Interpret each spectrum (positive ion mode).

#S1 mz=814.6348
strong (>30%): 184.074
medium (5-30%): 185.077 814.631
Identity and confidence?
phosphatidylcholine; PC 38:2; C46H88NO8P; [M+H]+. tR 638 s.
Peak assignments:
184.074 C5H15NO4P+
814.631 C46H89NO8P+ (precursor)

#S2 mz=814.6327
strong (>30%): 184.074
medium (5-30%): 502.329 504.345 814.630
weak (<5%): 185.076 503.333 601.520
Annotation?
phosphatidylcholine; PC 38:2; C46H88NO8P; [M+H]+. Sum composition; the individual chains are not resolved. tR 619 s.
Peak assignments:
184.074 C5H15NO4P+
502.329 C26H49NO6P+
504.345 C26H51NO6P+
601.520 C39H69O4+
814.630 C46H89NO8P+ (precursor)

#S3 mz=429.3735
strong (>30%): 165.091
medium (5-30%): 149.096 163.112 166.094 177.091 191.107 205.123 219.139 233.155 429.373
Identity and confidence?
Ion formula C29H49O2+; adduct and structure open. Class: Prenol lipids. tR 641 s.
Peak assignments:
149.096 C10H13O+
163.112 C11H15O+
165.091 C10H13O2+
177.091 C11H13O2+
191.107 C12H15O2+
205.123 C13H17O2+
219.139 C14H19O2+
233.155 C15H21O2+
429.373 C29H49O2+ (precursor)

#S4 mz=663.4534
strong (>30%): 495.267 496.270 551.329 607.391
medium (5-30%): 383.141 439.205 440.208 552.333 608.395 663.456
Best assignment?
C42H63O4P, seen as [M+H]+. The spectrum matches Tris(2,4-di-tert-butylphenyl)phosphate, CC(C)(C)c1ccc(OP(=O)(Oc2ccc(C(C)(C)C)cc2C(C)(C)C)Oc2ccc(C(C)(C)C)cc2C(C)(C)C)c(C(C)(C)C)c1 (MSI level 2). Belongs to Organic phosphoric acids and derivatives. tR 710 s.
Peak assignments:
383.141 C22H24O4P+
439.205 C26H32O4P+
495.267 C30H40O4P+
551.329 C34H48O4P+
607.391 C38H56O4P+
663.456 C42H64O4P+ (precursor)

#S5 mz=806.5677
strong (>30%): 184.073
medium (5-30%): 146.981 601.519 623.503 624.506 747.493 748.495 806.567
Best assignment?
C46H81NO8P+; most likely C46H80NO8P as [M+H]+. No structure assigned. Class: Glycerophospholipids. tR 786 s.
Peak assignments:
184.073 C5H15NO4P+
601.519 C39H69O4+
806.567 C46H81NO8P+ (precursor)

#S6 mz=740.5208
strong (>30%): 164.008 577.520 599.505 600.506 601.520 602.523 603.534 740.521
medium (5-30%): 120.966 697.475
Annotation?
Ion formula C39H76NNaO8P+; adduct and structure open. Class: Glycerophospholipids. This ion alone may not settle the call. tR 625 s.
Peak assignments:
164.008 C2H8NNaO4P+
577.520 C37H69O4+
603.534 C37H72NaO4+
740.521 C39H76NNaO8P+ (precursor)

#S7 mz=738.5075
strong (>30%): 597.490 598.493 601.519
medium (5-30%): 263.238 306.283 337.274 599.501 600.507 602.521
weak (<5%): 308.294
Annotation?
Lipid: PE 36:5 (C41H72NO8P, [M+H]+). tR 607 s.
Peak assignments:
263.238 C18H31O+
308.294 C20H38NO+
337.274 C21H37O3+
597.490 C39H65O4+
601.519 C39H69O4+

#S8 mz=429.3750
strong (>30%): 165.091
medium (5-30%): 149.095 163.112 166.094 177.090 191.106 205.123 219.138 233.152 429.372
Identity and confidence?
Ion formula C29H49O2+; adduct and structure open. Class: Prenol lipids. tR 634 s.
Peak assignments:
163.112 C11H15O+
165.091 C10H13O2+
177.090 C11H13O2+
191.106 C12H15O2+
205.123 C13H17O2+
219.138 C14H19O2+
429.372 C29H49O2+ (precursor)
Structure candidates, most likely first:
Cc1c(C)c2c(c(C)c1O)C=CC(C)(CCCC(C)CCCC(C)CCCC(C)C)O2 as [M+H]+: 12%
Tocopherylquinone, CC1=C(C)C(=O)C(CCC(C)(O)CCCC(C)CCCC(C)CCCC(C)C)=C(C)C1=O as [M+H-H2O]+: 9%
Cc1c(C)c2c(c(C)c1O)CCC(C)(CCCC(C)CCCC(C)CCCC(C)(C)O)O2 as [M+H-H2O]+: 4%
13-hydroxy-alpha-tocopherol, Cc1c(C)c2c(c(C)c1O)CCC(C)(CCCC(C)CCCC(C)CCCC(C)CO)O2 as [M+H-H2O]+: 3%
not listed: 72%

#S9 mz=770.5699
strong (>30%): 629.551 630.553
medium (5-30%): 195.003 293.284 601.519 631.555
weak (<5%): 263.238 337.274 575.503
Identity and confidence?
Level 3: PE 38:3 | C43H80NO8P | [M+H]+. tR 664 s.
Peak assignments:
293.284 C20H37O+
337.274 C21H37O3+
575.503 C37H67O4+
601.519 C39H69O4+
629.551 C41H73O4+

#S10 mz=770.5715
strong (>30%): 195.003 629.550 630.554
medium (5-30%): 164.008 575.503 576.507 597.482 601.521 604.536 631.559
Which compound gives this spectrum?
phosphatidylethanolamine; PE 38:3; C43H80NO8P; [M+H]+. Sum composition; the individual chains are not resolved. tR 655 s.
Peak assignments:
575.503 C37H67O4+
601.521 C39H69O4+
629.550 C41H73O4+

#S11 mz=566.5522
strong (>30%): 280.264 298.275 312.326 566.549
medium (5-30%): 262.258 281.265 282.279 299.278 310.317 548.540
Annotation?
Level 4: C36H71NO3 | [M+H]+. tR 777 s.
Peak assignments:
280.264 C18H34NO+
282.279 C18H36NO+
298.275 C18H36NO2+
312.326 C20H42NO+
548.540 C36H70NO2+
566.549 C36H72NO3+ (precursor)

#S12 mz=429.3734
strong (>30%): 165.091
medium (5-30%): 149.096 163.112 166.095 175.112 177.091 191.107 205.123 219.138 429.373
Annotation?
Ion formula C29H49O2+; adduct and structure open. Class: Prenol lipids. tR 644 s.
Peak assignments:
149.096 C10H13O+
163.112 C11H15O+
165.091 C10H13O2+
175.112 C12H15O+
177.091 C11H13O2+
191.107 C12H15O2+
205.123 C13H17O2+
219.138 C14H19O2+
429.373 C29H49O2+ (precursor)

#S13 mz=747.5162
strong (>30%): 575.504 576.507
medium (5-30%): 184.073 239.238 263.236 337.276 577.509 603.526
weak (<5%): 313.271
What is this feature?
C40H76O10P+; most likely C40H75O10P as [M+H]+. No structure assigned. Class: Glycerophospholipids. tR 620 s.
Peak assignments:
184.073 C9H12O4+•
239.238 C16H31O+
575.504 C37H67O4+

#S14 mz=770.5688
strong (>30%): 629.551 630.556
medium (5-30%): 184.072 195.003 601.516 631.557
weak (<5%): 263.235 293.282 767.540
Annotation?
Ion formula C43H81NO8P+; adduct and structure open. Class: Glycerophospholipids. tR 666 s.
Peak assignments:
184.072 C5H15NO4P+
629.551 C41H73O4+

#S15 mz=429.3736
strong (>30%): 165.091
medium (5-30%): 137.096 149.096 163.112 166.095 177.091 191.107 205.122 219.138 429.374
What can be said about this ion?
Ion formula C29H49O2+; adduct and structure open. Class: Prenol lipids. tR 643 s.
Peak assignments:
137.096 C9H13O+
149.096 C10H13O+
163.112 C11H15O+
165.091 C10H13O2+
177.091 C11H13O2+
191.107 C12H15O2+
205.122 C13H17O2+
219.138 C14H19O2+
429.374 C29H49O2+ (precursor)

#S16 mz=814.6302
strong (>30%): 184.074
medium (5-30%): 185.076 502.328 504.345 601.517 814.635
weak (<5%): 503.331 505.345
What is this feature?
phosphatidylcholine; PC 38:2; C46H88NO8P; [M+H]+. tR 611 s.
Peak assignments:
184.074 C5H15NO4P+
502.328 C26H49NO6P+
504.345 C26H51NO6P+
601.517 C39H69O4+
814.635 C46H89NO8P+ (precursor)

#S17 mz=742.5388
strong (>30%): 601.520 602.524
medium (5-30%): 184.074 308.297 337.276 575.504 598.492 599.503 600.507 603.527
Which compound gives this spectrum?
Ion formula C41H77NO8P+; adduct and structure open. Class: Glycerophospholipids. tR 609 s.
Peak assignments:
184.074 C5H15NO4P+
575.504 C37H67O4+
599.503 C39H67O4+
601.520 C39H69O4+

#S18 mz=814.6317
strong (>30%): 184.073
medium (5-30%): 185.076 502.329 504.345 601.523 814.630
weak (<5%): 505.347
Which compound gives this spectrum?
[M+H]+ of PC 38:2, C46H88NO8P (rule-based lipid annotation). Only the total of carbons and double bonds is known. tR 621 s.
Peak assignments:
184.073 C5H15NO4P+
502.329 C26H49NO6P+
504.345 C26H51NO6P+
814.630 C46H89NO8P+ (precursor)

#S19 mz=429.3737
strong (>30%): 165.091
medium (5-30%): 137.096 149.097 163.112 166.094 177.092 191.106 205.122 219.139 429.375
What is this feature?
Ion formula C29H49O2+; adduct and structure open. Class: Prenol lipids. tR 639 s.
Peak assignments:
137.096 C9H13O+
149.097 C10H13O+
163.112 C11H15O+
165.091 C10H13O2+
177.092 C11H13O2+
191.106 C12H15O2+
205.122 C13H17O2+
219.139 C14H19O2+
429.375 C29H49O2+ (precursor)

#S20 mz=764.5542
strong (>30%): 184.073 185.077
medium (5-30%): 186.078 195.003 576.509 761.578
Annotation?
Not annotated. tR 608 s.

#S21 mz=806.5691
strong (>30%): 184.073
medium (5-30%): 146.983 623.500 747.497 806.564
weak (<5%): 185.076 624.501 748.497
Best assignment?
C46H81NO8P+; most likely C46H80NO8P as [M+H]+. No structure assigned. Class: Glycerophospholipids. tR 684 s.
Peak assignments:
184.073 C5H15NO4P+
623.500 C34H72O7P+
747.497 C43H72O8P+
806.564 C46H81NO8P+ (precursor)

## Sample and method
Source given for the study: food metagenome
Instrument: maXis
Preparation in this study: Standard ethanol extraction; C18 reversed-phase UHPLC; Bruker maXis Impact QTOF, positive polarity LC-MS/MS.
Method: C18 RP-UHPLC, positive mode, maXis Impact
Extract: ethanol
Data set: GFOP - Food - Plate11 grain nut
Accession: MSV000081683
